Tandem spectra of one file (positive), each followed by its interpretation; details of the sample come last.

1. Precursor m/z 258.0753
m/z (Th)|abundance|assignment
114.0456|430|
116.0461|43|
129.0554|45|
130.0616|88|
140.0490|232|C10H6N+
141.0571|201|
143.0338|72|
144.0416|45|
168.0435|134|C11H6NO+
169.0508|999|
170.0552|123|
172.0376|72|C10H6NO2+
185.0473|96|
186.0557|110|C11H8NO2+
196.0377|113|
197.0461|280|
214.0494|388|C12H8NO3+
242.0391|74|
Assignment: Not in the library, but it fragments like 5,6-Dimethoxynaphtol[2,3-b]furan-4,9-dione (COc1ccc2c(c1OC)C(=O)c1ccoc1C2=O) offset by -0.9840 = +HN -O. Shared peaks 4, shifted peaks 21. Likely C14H11NO4, observed as [M+H]+. Treat the relationship as a lead only. Elutes at 10.8 min.

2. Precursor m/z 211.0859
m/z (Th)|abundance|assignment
115.0528|512|C9H7+
116.0498|26|
140.0487|121|C10H6N+
141.0570|29|
142.0638|153|C10H8N+
166.0632|30|
167.0606|81|C11H7N2+
168.0672|207|
169.0750|999|C11H9N2+
192.0651|42|
193.0747|51|C13H9N2+
Assignment: Likely formula C13H10N2O ([M+H]+, ion C13H11N2O+). Elutes at 13.6 min.

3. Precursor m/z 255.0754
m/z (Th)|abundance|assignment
111.0784|32|
117.0575|62|
121.0723|33|
127.0545|161|C10H7+
128.0494|115|C9H6N+
130.0613|43|
140.0486|111|C10H6N+
142.0515|31|
153.0598|54|
154.0639|765|C11H8N+
155.0678|41|
164.0477|58|
168.0593|42|
177.1027|28|
180.0685|63|
181.0753|999|C12H9N2+
182.0600|123|C12H8NO+
209.0692|125|C13H9N2O+
Assignment: Likely formula C14H10N2O3 ([M+H]+, ion C14H11N2O3+). Elutes at 11.5 min.
Ranked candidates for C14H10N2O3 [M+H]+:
- 4-oxo-7-pyrrol-1-yl-1H-quinoline-3-carboxylic acid, O=C(O)c1c[nH]c2cc(-n3cccc3)ccc2c1=O (0.16)
- 4-oxo-2-(1H-pyrrol-2-yl)-3H-quinoline-3-carboxylic acid, O=C(O)C1C(=O)c2ccccc2N=C1c1ccc[nH]1 (0.13)
- 1-oxo-4-(1H-pyrrol-2-yl)-2H-isoquinoline-3-carboxylic acid, O=C(O)c1[nH]c(=O)c2ccccc2c1-c1ccc[nH]1 (0.05)
- 2-oxo-7-pyrrol-1-yl-1H-quinoline-3-carboxylic acid, O=C(O)c1cc2ccc(-n3cccc3)cc2[nH]c1=O (0.04)
- O=C1Nc2ccccc2C1=Cc1cc(C(=O)O)c[nH]1 (0.03)
- something else (0.59)

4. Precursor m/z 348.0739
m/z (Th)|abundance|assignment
105.0439|124|C6H5N2+
105.0545|72|C4H9O3+
106.0513|40|
125.0146|165|C7H6Cl+
130.0518|79|
133.0513|46|
151.0494|79|C7H7N2O2+
166.0634|54|
179.0717|262|
180.0790|55|
205.0751|75|C14H9N2+
206.0827|541|
207.0900|273|C14H11N2+
214.0409|115|
241.0517|124|C14H10ClN2+
242.0593|999|
243.0661|47|
288.0513|59|C14H11ClN3O2+
Assignment: Likely formula C16H14ClN3O4 ([M+H]+, ion C16H15ClN3O4+). Elutes at 12.8 min.

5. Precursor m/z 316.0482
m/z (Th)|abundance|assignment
104.0487|61|C7H6N+
105.0565|53|
130.0518|108|
167.0718|52|
179.0717|104|
180.0798|159|C13H10N+
190.0642|227|C14H8N+
191.0718|63|
195.0904|70|C13H11N2+
205.0750|135|C14H9N2+
206.0831|342|
207.0913|521|C14H11N2+
213.0328|92|
214.0410|999|
241.0521|922|C14H10ClN2+
242.0589|116|
269.0466|150|
270.0545|988|
Assignment: Neutral formula C15H10ClN3O3 ([M+H]+); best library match clonazepam, SMILES Clc1ccccc1C1=NCC(=O)Nc2ccc([N+](=O)[O-])cc21. Elutes at 11.7 min.

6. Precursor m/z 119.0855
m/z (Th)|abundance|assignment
102.0459|246|
103.0538|999|C8H7+
104.0614|88|
115.0539|351|
117.0672|58|
119.0828|26|
Assignment: The ion is C9H11+. Elutes at 14.2 min.

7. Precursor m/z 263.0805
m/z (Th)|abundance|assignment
103.0533|72|C8H7+
105.0671|66|
107.0837|65|
131.0683|68|
132.9720|93|
138.0801|67|
141.9931|78|
152.0609|57|
180.0831|81|
188.0486|112|
190.0647|999|C14H8N+
202.0479|65|
207.0891|58|C14H11N2+
215.0695|79|
216.0672|639|
217.0746|836|C15H9N2+
245.0702|853|C16H9N2O+
246.0694|80|
Assignment: Likely formula C16H10N2O2 ([M+H]+, ion C16H11N2O2+). Elutes at 10.6 min.
Ranked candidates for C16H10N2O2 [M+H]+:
- 5,8-dihydroquinolino[3,4-c]quinoline-6,7-dione, O=c1[nH]c2ccccc2c2c1c(=O)[nH]c1ccccc12 (0.13)
- 6H-indolo[2,3-b]quinoline-4-carboxylic acid, O=C(O)c1cccc2cc3c(nc12)[nH]c1ccccc13 (0.08)
- 5H-indolo[3,2-b]quinoline-11-carboxylic acid, O=C(O)c1c2nc3ccccc3c-2[nH]c2ccccc12 (0.06)
- something else (0.73)

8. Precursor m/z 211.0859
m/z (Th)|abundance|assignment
113.0371|22|
115.0535|771|C9H7+
116.0488|31|
139.0532|78|C11H7+
140.0485|455|C10H6N+
141.0566|46|
142.0640|161|C10H8N+
165.0566|27|
166.0640|168|C12H8N+
167.0595|340|C11H7N2+
168.0669|325|
169.0749|999|C11H9N2+
192.0677|269|
193.0747|394|C13H9N2+
Assignment: Likely formula C13H10N2O ([M+H]+, ion C13H11N2O+). Elutes at 12.6 min.

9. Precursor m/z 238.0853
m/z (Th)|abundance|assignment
116.0473|168|
117.0567|89|
120.0415|51|
120.0862|69|
152.0627|142|
153.0650|60|
154.0624|53|
165.0691|999|C13H9+
167.0824|82|
177.0549|91|
183.0785|114|C13H11O+
190.0633|136|C14H8N+
191.0719|452|
192.0793|199|C14H10N+
202.0650|68|C15H8N+
209.0816|121|
219.0665|136|
220.0741|197|C15H10NO+
Assignment: Likely formula C15H11NO2 ([M+H]+, ion C15H12NO2+). Elutes at 10.4 min.
Ranked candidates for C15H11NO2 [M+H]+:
- 3-[(4-hydroxyphenyl)methylidene]-1H-indol-2-one, O=C1Nc2ccccc2C1=Cc1ccc(O)cc1 (0.07)
- 4-hydroxy-3-phenyl-1H-quinolin-2-one, Oc1nc2ccccc2c(O)c1-c1ccccc1 (0.04)
- 4-(4-hydroxyphenyl)-2H-isoquinolin-1-one, O=c1[nH]cc(-c2ccc(O)cc2)c2ccccc12 (0.03)
- something else (0.86)

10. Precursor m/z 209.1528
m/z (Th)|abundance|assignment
103.0529|365|C8H7+
105.0697|999|C8H9+
107.0474|522|C7H7O+
107.0821|221|
108.0561|262|
109.0641|356|C7H9O+
117.0693|138|
119.0838|201|C9H11+
121.0646|413|C8H9O+
123.0435|300|C7H7O2+
123.0789|408|C8H11O+
123.1132|174|
124.0522|233|
124.0884|165|
133.0998|342|C10H13+
138.0663|189|
151.0759|313|C9H11O2+
179.1051|559|C11H15O2+
Assignment: Likely formula C13H20O2 ([M+H]+, ion C13H21O2+). Elutes at 13.3 min.

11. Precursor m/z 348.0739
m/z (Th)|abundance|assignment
104.0482|48|C7H6N+
105.0442|127|C6H5N2+
105.0548|74|C4H9O3+
106.0515|58|
125.0143|153|C7H6Cl+
130.0521|71|
151.0499|73|C7H7N2O2+
179.0717|203|
180.0792|53|
205.0749|47|C14H9N2+
206.0824|552|
207.0903|300|C14H11N2+
214.0394|78|
225.0629|56|
241.0510|119|C14H10ClN2+
242.0592|999|
243.0634|47|
288.0495|55|
Assignment: Likely formula C16H14ClN3O4 ([M+H]+, ion C16H15ClN3O4+). Class: Benzene and substituted derivatives. Elutes at 14.7 min.

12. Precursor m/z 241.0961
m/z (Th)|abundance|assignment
115.0527|149|C9H7+
125.0398|41|
130.0621|74|
137.0951|39|
140.0488|625|C10H6N+
140.9158|48|
166.0534|57|
167.0596|999|C11H7N2+
169.0749|297|C11H9N2+
175.0243|35|
179.0597|82|C12H7N2+
192.0658|40|
193.0416|33|
193.0755|379|C13H9N2+
196.9651|34|
205.0752|40|
206.0854|99|
207.0594|55|
Assignment: Likely formula C14H12N2O2 ([M+H]+, ion C14H13N2O2+). Elutes at 10.6 min.
Ranked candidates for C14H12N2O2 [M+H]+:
- 3-hydroxy-1-(9H-pyrido[3,4-b]indol-1-yl)propan-1-one, O=C(CCO)c1nccc2c1[nH]c1ccccc12 (in silico) (0.15)
- something else (0.85)

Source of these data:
Organism listed for the study: Environmental
Mass spectrometer: Agilent 6545 LC/Q-TOF
Sample: treatment: Clonazepam; medium: GAM medium
Study: Drug metabolism by the human gut microbiome
